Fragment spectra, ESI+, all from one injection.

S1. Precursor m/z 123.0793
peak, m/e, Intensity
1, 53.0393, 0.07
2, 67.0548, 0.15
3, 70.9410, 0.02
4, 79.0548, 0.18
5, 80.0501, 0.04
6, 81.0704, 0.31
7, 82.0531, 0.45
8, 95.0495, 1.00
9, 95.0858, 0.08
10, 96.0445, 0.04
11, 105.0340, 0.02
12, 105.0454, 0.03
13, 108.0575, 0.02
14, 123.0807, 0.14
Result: The ion is C8H11O+. tR 0.0 min.
Fragment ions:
- m/z 123.0807 C8H11O+ precursor
- m/z 95.0858 C7H11+ (CO lost)
- m/z 95.0495 C6H7O+ (C2H4 lost)
- m/z 81.0704 C6H9+ (C2H2O lost)
- m/z 79.0548 C6H7+ (C2H4O lost)
- m/z 67.0548 C5H7+ (C3H4O lost)
- m/z 53.0393 C4H5+ (C4H6O lost)

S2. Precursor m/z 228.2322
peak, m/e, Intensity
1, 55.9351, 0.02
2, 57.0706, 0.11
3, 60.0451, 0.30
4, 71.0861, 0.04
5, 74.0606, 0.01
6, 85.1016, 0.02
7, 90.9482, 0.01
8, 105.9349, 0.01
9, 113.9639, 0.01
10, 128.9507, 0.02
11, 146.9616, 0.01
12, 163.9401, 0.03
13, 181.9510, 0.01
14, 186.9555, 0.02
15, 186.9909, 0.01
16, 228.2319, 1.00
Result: Ion C14H30NO+, likely [M+H]+ of C14H29NO; structure open. tR 0.7 min.
Ranked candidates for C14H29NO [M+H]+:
- N-dodecylacetamide, CCCCCCCCCCCCNC(C)=O (48%)
- not listed (52%)
Fragment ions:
- m/z 228.2319 C14H30NO+ precursor
- m/z 85.1016 C6H13+
- m/z 71.0861 C5H11+
- m/z 60.0451 C2H6NO+
- m/z 57.0706 C4H9+

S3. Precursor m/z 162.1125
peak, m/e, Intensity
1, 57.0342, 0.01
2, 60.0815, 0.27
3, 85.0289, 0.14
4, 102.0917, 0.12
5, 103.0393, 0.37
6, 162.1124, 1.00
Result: The ion is C7H16NO3+. tR 0.3 min.
Fragment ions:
- m/z 162.1124 C7H16NO3+ precursor
- m/z 103.0393 C4H7O3+ (C3H9N lost)
- m/z 102.0917 C5H12NO+ (C2H4O2 lost)
- m/z 85.0289 C4H5O2+ (C3H11NO lost)
- m/z 60.0815 C3H10N+

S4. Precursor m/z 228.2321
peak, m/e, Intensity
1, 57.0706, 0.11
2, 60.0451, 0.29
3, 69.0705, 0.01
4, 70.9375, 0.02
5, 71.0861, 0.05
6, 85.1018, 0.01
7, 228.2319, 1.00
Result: Ion C14H30NO+, likely [M+H]+ of C14H29NO; structure open. tR 0.2 min.
Ranked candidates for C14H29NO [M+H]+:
- N-dodecylacetamide, CCCCCCCCCCCCNC(C)=O (48%)
- not listed (52%)
Fragment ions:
- m/z 228.2319 C14H30NO+ precursor
- m/z 85.1018 C6H13+
- m/z 71.0861 C5H11+
- m/z 60.0451 C2H6NO+
- m/z 57.0706 C4H9+

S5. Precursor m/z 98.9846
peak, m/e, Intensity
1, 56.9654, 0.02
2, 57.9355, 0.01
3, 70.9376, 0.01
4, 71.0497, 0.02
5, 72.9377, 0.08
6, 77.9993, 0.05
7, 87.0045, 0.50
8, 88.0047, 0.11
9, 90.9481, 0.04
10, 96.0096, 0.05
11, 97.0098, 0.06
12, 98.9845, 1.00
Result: Unassigned. tR 0.8 min.

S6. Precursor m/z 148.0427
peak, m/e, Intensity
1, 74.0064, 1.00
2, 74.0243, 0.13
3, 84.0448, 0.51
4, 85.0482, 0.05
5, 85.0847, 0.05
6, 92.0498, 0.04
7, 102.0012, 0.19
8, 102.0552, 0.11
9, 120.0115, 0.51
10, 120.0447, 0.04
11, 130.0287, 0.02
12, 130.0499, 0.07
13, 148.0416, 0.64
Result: No annotation. tR 0.4 min.

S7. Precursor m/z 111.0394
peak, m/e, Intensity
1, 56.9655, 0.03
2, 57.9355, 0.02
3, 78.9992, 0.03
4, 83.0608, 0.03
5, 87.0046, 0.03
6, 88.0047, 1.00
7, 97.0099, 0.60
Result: No annotation. tR 0.8 min.

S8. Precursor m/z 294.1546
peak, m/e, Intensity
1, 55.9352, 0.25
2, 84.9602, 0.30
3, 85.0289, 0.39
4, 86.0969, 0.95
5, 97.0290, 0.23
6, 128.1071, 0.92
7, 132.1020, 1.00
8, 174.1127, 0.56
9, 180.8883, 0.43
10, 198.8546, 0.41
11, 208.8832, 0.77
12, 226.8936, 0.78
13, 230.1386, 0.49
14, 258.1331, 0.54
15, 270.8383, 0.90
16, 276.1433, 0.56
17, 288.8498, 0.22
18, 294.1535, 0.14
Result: The ion is C12H24NO7+. Likely class: Carboxylic acids and derivatives. tR 0.7 min.
Fragment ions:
- m/z 294.1535 C12H24NO7+ precursor
- m/z 258.1331 C12H20NO5+ (2 H2O lost)
- m/z 230.1386 C11H20NO4+ (CH2O2 + H2O lost)
- m/z 174.1127 C8H16NO3+
- m/z 132.1020 C6H14NO2+
- m/z 128.1071 C7H14NO+
- m/z 97.0290 C5H5O2+
- m/z 86.0969 C5H12N+
- m/z 85.0289 C4H5O2+

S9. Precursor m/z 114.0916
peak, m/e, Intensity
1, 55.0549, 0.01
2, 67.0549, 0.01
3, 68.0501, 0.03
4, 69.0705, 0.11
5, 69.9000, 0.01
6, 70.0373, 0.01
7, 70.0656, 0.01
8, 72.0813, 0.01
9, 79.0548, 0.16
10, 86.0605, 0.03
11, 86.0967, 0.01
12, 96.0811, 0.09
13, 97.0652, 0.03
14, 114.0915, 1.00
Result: The ion is C6H12NO+. tR 0.0 min.
Fragment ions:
- m/z 114.0915 C6H12NO+ precursor
- m/z 97.0652 C6H9O+ (NH3 lost)
- m/z 96.0811 C6H10N+ (H2O lost)
- m/z 86.0967 C5H12N+ (CO lost)
- m/z 86.0605 C4H8NO+ (C2H4 lost)
- m/z 79.0548 C6H7+ (H2O + NH3 lost)
- m/z 72.0813 C4H10N+ (C2H2O lost)
- m/z 70.0656 C4H8N+ (C2H4O lost)
- m/z 69.0705 C5H9+ (CH3NO lost)
- m/z 68.0501 C4H6N+ (C2H6O lost)
- m/z 67.0549 C5H7+ (CH5NO lost)
- m/z 55.0549 C4H7+ (C2H5NO lost)

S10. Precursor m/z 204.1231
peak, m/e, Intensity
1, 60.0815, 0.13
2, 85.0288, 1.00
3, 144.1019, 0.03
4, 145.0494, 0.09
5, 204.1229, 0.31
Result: The ion is C9H18NO4+. Likely class: Carboxylic acids and derivatives. tR 0.3 min.
Fragment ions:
- m/z 204.1229 C9H18NO4+ precursor
- m/z 145.0494 C6H9O4+ (C3H9N lost)
- m/z 85.0288 C4H5O2+
- m/z 60.0815 C3H10N+

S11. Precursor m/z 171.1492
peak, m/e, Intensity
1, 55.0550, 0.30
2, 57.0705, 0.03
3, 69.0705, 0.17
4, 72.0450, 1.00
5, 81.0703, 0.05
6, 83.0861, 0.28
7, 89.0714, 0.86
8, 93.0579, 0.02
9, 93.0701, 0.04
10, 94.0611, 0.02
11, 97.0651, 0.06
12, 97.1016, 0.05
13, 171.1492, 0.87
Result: Ion C9H19N2O+, likely [M+H]+ of C9H18N2O; structure open. tR 0.0 min.
Ranked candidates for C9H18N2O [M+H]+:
- 3-Cyclohexyl-1,1-dimethylurea, CN(C)C(=O)NC1CCCCC1 (24%)
- not listed (76%)
Fragment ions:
- m/z 171.1492 C9H19N2O+ precursor
- m/z 97.1016 C7H13+ (C2H6N2O lost)
- m/z 97.0651 C6H9O+ (C3H10N2 lost)
- m/z 93.0701 C7H9+ (C2H10N2O lost)
- m/z 89.0714 C3H9N2O+ (C6H10 lost)
- m/z 83.0861 C6H11+ (C3H8N2O lost)
- m/z 81.0703 C6H9+ (C3H10N2O lost)
- m/z 72.0450 C3H6NO+ (C6H13N lost)
- m/z 69.0705 C5H9+
- m/z 55.0550 C4H7+

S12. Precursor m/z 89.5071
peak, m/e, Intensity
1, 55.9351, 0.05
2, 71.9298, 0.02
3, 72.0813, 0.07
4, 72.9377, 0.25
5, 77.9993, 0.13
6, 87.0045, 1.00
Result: Unassigned. tR 0.9 min.

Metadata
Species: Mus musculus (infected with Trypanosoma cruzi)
Mass spectrometer: Q Exactive
Study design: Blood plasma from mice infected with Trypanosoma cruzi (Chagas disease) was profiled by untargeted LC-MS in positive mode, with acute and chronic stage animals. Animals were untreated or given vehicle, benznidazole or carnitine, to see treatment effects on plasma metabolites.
Latitude and longitude as deposited: 35.19 N, 97.44 W
Treatment: vehicle
Method: polar C18, positive mode, Q Exactive
Material: blood plasma
Health: acute Chagas disease
Extract: methanol (100%)
Title: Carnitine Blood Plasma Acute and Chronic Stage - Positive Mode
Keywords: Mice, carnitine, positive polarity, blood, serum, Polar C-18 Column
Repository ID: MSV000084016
